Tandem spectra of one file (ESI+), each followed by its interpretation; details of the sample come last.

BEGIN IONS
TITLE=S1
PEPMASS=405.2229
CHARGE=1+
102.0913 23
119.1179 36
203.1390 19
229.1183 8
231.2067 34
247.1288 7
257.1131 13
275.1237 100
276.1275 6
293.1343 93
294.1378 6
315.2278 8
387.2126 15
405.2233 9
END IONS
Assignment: Ion C18H33N2O8+, likely [M+H]+ of C18H32N2O8; structure open. Class: Fatty Acyls. Estimated probability 1.00. Retention 242 s.

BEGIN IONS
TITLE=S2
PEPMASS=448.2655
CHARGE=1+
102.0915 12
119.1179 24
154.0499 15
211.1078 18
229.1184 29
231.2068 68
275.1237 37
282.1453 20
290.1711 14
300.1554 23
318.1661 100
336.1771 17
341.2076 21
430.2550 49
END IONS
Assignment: Ion C20H38N3O8+, likely [M+H]+ of C20H37N3O8; structure open. Estimated probability 0.99. Retention 229 s.

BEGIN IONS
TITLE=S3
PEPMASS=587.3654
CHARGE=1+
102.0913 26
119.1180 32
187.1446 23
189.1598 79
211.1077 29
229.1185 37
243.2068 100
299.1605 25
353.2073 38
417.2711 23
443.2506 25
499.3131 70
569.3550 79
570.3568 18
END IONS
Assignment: Ion C28H51N4O9+, likely [M+H]+ of C28H50N4O9; structure open. Class: Fatty Acyls. Estimated probability 0.99. Retention 311 s.
Chance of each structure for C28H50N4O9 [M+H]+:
CCCCCC=CC(=O)N(O)CCCCCNC(=O)CC(O)(CC(=O)NCCCCCN(O)C(=O)CCC)C(=O)O (in silico), p=0.10
none of these, p=0.90

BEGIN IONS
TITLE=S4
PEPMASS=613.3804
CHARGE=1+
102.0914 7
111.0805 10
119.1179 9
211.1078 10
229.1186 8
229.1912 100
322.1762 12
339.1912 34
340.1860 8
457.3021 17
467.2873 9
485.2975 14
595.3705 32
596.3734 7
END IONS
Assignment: Ion C30H53N4O9+, likely [M+H]+ of C30H52N4O9; structure open. Estimated probability 0.99. Retention 339 s.

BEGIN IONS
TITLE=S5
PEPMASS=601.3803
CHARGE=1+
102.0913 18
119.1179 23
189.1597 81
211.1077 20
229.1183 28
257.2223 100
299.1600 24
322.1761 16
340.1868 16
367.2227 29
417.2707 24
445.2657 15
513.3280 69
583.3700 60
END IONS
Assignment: Ion formula probably C29H53N4O9+. Estimated probability 0.56. Retention 334 s.

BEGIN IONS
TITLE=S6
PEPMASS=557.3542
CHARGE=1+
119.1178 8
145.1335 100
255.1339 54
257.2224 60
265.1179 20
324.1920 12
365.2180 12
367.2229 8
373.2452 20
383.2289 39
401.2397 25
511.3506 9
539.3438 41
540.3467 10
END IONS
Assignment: Ion C27H49N4O8+, likely [M+H]+ of C27H48N4O8; structure open. Estimated probability 0.98. Retention 298 s.

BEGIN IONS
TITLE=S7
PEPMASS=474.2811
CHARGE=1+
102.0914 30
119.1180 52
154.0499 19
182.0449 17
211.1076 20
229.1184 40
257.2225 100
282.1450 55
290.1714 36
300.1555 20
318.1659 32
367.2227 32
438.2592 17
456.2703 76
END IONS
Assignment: Ion C22H40N3O8+, likely [M+H]+ of C22H39N3O8; structure open. Estimated probability 0.95. Retention 282 s.

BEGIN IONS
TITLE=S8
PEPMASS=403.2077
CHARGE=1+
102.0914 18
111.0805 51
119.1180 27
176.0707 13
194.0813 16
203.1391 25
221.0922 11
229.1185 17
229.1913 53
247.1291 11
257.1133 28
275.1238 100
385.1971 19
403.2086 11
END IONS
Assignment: Ion C18H31N2O8+, likely [M+H]+ of C18H30N2O8; structure open. Estimated probability 0.98. Retention 226 s.

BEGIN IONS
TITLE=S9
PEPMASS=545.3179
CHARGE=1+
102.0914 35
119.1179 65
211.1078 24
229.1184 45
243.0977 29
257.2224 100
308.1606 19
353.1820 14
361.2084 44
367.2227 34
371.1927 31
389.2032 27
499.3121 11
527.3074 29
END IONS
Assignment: Ion C25H45N4O9+, likely [M+H]+ of C25H44N4O9; structure open. Estimated probability 0.99. Retention 344 s.

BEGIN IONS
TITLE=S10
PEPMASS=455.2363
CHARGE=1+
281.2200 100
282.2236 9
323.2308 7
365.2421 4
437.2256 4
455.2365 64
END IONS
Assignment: Ion C20H36N2NaO8+, likely [M+Na]+ of C20H36N2O8; structure open. Estimated probability 0.97. Retention 307 s.

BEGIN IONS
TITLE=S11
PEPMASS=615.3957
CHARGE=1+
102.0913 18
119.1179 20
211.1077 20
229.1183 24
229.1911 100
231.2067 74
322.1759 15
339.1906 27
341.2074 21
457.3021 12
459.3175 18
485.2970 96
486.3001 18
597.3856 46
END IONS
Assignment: Ion C30H55N4O9+, likely [M+H]+ of C30H54N4O9; structure open. Estimated probability 0.98. Retention 342 s.

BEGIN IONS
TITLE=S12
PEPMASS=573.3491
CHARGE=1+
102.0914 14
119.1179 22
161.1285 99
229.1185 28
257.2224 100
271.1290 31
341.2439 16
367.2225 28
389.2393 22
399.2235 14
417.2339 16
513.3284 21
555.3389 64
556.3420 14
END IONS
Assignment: Ion C27H49N4O9+, likely [M+H]+ of C27H48N4O9; structure open. Estimated probability 0.99. Retention 303 s.

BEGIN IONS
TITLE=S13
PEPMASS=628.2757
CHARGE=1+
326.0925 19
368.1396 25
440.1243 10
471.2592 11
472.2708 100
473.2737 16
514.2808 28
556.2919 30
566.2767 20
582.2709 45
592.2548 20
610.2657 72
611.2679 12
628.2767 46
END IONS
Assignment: Formula C32H39F2N5O4S ([M+H]+), rings plus double bonds: 15. No structure assigned. Retention 314 s.

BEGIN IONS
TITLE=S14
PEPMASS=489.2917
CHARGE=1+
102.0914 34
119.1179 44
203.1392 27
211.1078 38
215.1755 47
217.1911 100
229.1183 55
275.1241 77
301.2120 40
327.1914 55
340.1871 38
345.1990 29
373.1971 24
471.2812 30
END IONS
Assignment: Ion C22H41N4O8+, likely [M+H]+ of C22H40N4O8; structure open. Class: Fatty Acyls. Estimated probability 0.99. Retention 230 s.

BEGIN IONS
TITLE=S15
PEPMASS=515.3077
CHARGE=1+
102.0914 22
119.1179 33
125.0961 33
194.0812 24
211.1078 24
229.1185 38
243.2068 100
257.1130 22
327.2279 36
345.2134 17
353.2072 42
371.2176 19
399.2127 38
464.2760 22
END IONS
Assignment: Ion C24H43N4O8+, likely [M+H]+ of C24H42N4O8; structure open. Estimated probability 0.95. Retention 280 s.

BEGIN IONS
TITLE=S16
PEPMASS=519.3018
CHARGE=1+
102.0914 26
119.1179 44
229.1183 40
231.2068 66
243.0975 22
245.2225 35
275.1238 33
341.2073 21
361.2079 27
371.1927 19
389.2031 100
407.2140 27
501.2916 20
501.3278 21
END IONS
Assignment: Ion C23H43N4O9+, likely [M+H]+ of C23H42N4O9; structure open. Estimated probability 1.00. Retention 297 s.

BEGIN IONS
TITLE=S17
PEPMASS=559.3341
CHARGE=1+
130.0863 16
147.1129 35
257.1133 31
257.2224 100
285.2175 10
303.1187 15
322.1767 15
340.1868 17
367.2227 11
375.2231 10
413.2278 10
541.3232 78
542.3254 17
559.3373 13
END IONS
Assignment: Ion C26H47N4O9+, likely [M+H]+ of C26H46N4O9; structure open. Estimated probability 0.98. Retention 260 s.

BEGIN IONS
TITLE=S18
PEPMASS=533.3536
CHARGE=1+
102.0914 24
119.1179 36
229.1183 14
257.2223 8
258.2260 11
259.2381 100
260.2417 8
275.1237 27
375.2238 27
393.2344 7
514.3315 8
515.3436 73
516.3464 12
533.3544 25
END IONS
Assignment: Ion C25H49N4O8+, likely [M+H]+ of C25H48N4O8; structure open. Estimated probability 1.00. Retention 295 s.

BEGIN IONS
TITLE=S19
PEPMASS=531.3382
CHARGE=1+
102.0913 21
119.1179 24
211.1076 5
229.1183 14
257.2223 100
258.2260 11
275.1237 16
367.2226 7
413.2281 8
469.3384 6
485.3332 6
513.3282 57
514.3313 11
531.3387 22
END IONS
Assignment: Ion C25H47N4O8+, likely [M+H]+ of C25H46N4O8; structure open. Class: Fatty Acyls. Estimated probability 0.99. Retention 290 s.

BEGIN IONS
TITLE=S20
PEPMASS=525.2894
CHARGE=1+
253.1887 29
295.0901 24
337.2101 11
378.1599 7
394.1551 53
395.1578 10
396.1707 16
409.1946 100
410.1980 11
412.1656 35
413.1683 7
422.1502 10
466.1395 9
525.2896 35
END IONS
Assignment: Ion C23H42N4NaO8+, likely [M+Na]+ of C23H42N4O8; structure open. Another ion of the same compound would help confirm this. Estimated probability 0.92. Retention 256 s.

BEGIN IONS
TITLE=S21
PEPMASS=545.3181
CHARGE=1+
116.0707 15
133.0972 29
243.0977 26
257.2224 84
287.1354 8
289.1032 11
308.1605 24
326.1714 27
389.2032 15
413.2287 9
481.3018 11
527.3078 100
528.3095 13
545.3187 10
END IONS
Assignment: Ion C25H45N4O9+, likely [M+H]+ of C25H44N4O9; structure open. Estimated probability 0.99. Retention 259 s.

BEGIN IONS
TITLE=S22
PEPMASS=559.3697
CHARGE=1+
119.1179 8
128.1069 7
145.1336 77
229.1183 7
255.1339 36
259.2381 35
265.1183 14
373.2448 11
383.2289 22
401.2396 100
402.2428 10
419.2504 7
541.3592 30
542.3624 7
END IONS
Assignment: Ion C27H51N4O8+, likely [M+H]+ of C27H50N4O8; structure open. Estimated probability 0.99. Retention 309 s.

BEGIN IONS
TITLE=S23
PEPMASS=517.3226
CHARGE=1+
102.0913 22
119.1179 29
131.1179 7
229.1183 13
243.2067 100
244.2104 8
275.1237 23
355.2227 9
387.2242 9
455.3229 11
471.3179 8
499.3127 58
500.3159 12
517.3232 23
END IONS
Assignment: Ion C24H45N4O8+, likely [M+H]+ of C24H44N4O8; structure open. Estimated probability 0.99. Retention 247 s.

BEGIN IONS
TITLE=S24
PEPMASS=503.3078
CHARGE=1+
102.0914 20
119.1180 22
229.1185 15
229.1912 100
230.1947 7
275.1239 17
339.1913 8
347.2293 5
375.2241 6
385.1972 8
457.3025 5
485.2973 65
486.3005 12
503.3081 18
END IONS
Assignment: Ion C23H43N4O8+, likely [M+H]+ of C23H42N4O8; structure open. Estimated probability 1.00. Retention 227 s.

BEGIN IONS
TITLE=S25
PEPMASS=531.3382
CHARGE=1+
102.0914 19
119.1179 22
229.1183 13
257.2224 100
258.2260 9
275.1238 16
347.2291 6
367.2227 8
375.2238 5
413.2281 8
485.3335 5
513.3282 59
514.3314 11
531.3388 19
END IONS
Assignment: Ion C25H47N4O8+, likely [M+H]+ of C25H46N4O8; structure open. Estimated probability 0.99. Retention 269 s.

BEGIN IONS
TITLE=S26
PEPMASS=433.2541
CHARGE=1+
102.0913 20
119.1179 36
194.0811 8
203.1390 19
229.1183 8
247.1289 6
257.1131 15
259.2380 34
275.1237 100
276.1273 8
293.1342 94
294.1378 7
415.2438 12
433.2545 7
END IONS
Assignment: Ion C20H37N2O8+, likely [M+H]+ of C20H36N2O8; structure open. Estimated probability 1.00. Retention 308 s.

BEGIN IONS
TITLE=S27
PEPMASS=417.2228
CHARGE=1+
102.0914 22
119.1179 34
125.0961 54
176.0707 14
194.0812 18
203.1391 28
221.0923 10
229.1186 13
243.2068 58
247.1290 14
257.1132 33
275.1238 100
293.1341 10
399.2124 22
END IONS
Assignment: Ion C19H33N2O8+, likely [M+H]+ of C19H32N2O8; structure open. Estimated probability 0.98. Retention 269 s.
Chance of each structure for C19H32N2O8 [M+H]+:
CCCCCC=CC(=O)N(O)CCCCCNC(=O)CC(O)(CC(=O)O)C(=O)O (in silico), p=0.10
none of these, p=0.90

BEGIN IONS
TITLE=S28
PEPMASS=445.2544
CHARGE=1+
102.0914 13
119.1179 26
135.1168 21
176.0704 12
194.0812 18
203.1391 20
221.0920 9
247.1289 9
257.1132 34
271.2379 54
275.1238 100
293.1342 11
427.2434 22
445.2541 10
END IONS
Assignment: Ion C21H37N2O8+, likely [M+H]+ of C21H36N2O8; structure open. Estimated probability 0.95. Retention 327 s.

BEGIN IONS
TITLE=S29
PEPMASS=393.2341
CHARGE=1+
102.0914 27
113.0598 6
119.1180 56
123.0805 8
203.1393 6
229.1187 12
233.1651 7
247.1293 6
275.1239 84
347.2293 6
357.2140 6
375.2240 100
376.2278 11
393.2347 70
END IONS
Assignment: Level 4: C16H32N4O7 | [M+H]+. Retention 272 s.

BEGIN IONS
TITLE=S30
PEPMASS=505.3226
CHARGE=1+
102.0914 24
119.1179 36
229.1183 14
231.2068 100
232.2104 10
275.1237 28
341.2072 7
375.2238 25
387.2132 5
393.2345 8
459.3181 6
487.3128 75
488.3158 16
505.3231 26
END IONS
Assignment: Ion C23H45N4O8+, likely [M+H]+ of C23H44N4O8; structure open. Estimated probability 1.00. Retention 247 s.

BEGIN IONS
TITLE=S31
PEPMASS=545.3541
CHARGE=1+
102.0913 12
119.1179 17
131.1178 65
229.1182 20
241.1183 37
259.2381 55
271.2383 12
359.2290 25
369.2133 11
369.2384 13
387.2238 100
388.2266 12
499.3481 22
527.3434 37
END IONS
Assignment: Ion C26H49N4O8+, likely [M+H]+ of C26H48N4O8; structure open. Estimated probability 1.00. Retention 306 s.

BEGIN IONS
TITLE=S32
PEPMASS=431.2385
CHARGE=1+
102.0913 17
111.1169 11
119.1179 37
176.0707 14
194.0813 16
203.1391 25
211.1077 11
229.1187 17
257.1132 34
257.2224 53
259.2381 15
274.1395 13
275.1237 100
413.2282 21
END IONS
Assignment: Ion C20H35N2O8+, likely [M+H]+ of C20H34N2O8; structure open. Estimated probability 0.97. Retention 293 s.

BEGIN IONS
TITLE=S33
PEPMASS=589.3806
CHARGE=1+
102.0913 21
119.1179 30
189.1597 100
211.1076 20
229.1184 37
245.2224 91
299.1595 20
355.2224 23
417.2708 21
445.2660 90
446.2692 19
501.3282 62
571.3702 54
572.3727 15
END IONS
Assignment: Ion C28H53N4O9+, likely [M+H]+ of C28H52N4O9; structure open. Estimated probability 1.00. Retention 316 s.
Chance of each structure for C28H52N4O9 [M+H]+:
CCCCCCCC(=O)N(O)CCCCCNC(=O)CC(O)(CC(=O)NCCCCCN(O)C(=O)CCC)C(=O)O (in silico), p=0.10
none of these, p=0.90

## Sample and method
Species: Pedobacter sp. CF074
Acquired on: Q Exactive
Study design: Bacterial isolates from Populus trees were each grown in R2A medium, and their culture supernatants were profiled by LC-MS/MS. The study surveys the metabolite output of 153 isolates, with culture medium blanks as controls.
Sample metadata: extract: methanol-water (1:1); material: culture supernatant; strain: Pedobacter sp. CF074; medium: R2A; method: C18 reverse phase, positive mode, Q Exactive
Data set: Populus trees 153 microbial isolates
Tags: Populus tree, Plant-microbiome
Repository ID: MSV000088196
